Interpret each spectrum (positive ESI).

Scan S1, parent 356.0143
strong (>30%): 118.0643 [C8H8N+] 119.0741 198.0579 [C9H12NO2S+ loss of C3H4Cl2O3] 229.0055
medium (5-30%): 91.0523 [C7H7+ benzyl/tropylium] 115.0551 [C9H7+] 120.0589 [C5H11ClN+] 128.0641 132.0539 146.0592 [C9H8NO+] 200.0572 [C5H14NO5S+ loss of C7H2Cl2] 231.0019 [C7H13Cl2O2S+ loss of C5H3NO3] 242.9973 309.9904
Result: Best structure, with high confidence: thiamphenicol, CS(=O)(=O)c1ccc(C(O)C(CO)NC(=O)C(Cl)Cl)cc1 (C12H15Cl2NO5S, [M+H]+). Class: Benzene and substituted derivatives. RT = 182 s.
Structure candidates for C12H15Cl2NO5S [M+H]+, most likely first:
- thiamphenicol, CS(=O)(=O)c1ccc(C(O)C(CO)NC(=O)C(Cl)Cl)cc1 (100%)
- none of these (0%)

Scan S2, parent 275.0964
strong (>30%): 201.0472 219.0595
medium (5-30%): 131.0003 [C3H4N2O2P+ loss of C11H12] 159.0658 165.0092 [C8H6O2P+ loss of C6H10N2] 173.0519 183.0335 197.0531 198.9350 201.1674 202.0489 221.0574 240.0560 243.0604
Result: Best structure, with high confidence: Fosenazide, NNC(=O)CP(=O)(c1ccccc1)c1ccccc1 (C14H15N2O2P, [M+H]+). Class: Benzene and substituted derivatives. RT = 186 s.
Structure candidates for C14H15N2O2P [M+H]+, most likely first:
- Fosenazide, NNC(=O)CP(=O)(c1ccccc1)c1ccccc1 (100%)
- none of these (0%)

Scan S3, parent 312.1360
strong (>30%): 129.0230 183.0688 [C9H12ClN2+ loss of C3H7N5O] 253.0846 [C11H14ClN4O+ loss of CH5N3]
medium (5-30%): 114.0269 128.0610 131.0187 147.0899 [C9H11N2+ loss of C3H8ClN5O] 157.0291 184.0676 185.0649 254.0884 255.0825 271.1032 [C10H16ClN6O+ loss of C2H3N] 273.0940
Result: Best structure, with high confidence: 5-(N,N-Hexamethylene)amiloride, N=C(N)NC(=O)c1nc(Cl)c(N2CCCCCC2)nc1N (C12H18ClN7O, [M+H]+). Class: Diazines. RT = 242 s.
Structure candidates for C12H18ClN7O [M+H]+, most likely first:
- 5-(N,N-Hexamethylene)amiloride, N=C(N)NC(=O)c1nc(Cl)c(N2CCCCCC2)nc1N (94%)
- none of these (6%)

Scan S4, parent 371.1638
strong (>30%): 98.0975 [C6H12N+] 126.1285 [C8H16N+] 258.0401 [C14H12NS2+ loss of C7H15N]
medium (5-30%): 76.8922 99.1014 127.1309 141.9753 211.0465 213.0441 243.0176 243.0503 260.0499 281.1194 293.1298
Result: Composition C21H27N2S2+; not identified further. RT = 274 s

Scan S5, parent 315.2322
strong (>30%): 95.0850 [C7H11+] 105.0718 109.1006 [C8H13+] 119.0863 [C9H11+ loss of C12H20O2] 121.1017 [C9H13+ loss of C12H18O2] 135.1149 [C10H15+ loss of C11H16O2] 145.1044 147.1164 [C11H15+ loss of C10H16O2] 149.1339 [C11H17+ loss of C10H14O2] 159.1170 [C12H15+ loss of C9H16O2] 161.1332 [C12H17+ loss of C9H14O2] 175.1465 [C13H19+ loss of C8H12O2] 257.2262 [C19H29+ loss of C2H2O2] 258.2339
Result: Composition C21H31O2+; not identified further. RT = 304 s

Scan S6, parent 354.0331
strong (>30%): 214.0424 [C13H9ClN+ loss of C3H5ClO4] 215.0488
medium (5-30%): 216.0405 [C9H11ClNO3+ loss of C7H3ClO] 217.0466
weak (<5%): 250.0250
Result: Best structure, with high confidence: Aceclofenac, O=C(O)COC(=O)Cc1ccccc1Nc1c(Cl)cccc1Cl (C16H13Cl2NO4, [M+H]+). Class: Benzene and substituted derivatives. RT = 319 s.
Structure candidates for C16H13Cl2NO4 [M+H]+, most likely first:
- Aceclofenac, O=C(O)COC(=O)Cc1ccccc1Nc1c(Cl)cccc1Cl (100%)
- none of these (0%)

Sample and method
Instrument: maXis
Preparation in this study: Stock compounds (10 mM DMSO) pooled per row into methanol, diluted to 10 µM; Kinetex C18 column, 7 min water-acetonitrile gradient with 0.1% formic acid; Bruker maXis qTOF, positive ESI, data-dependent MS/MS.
Extract: methanol
Run type: standard
Dose: 10 µM
Data set: NIH Pharmacologically Active Library
Accession: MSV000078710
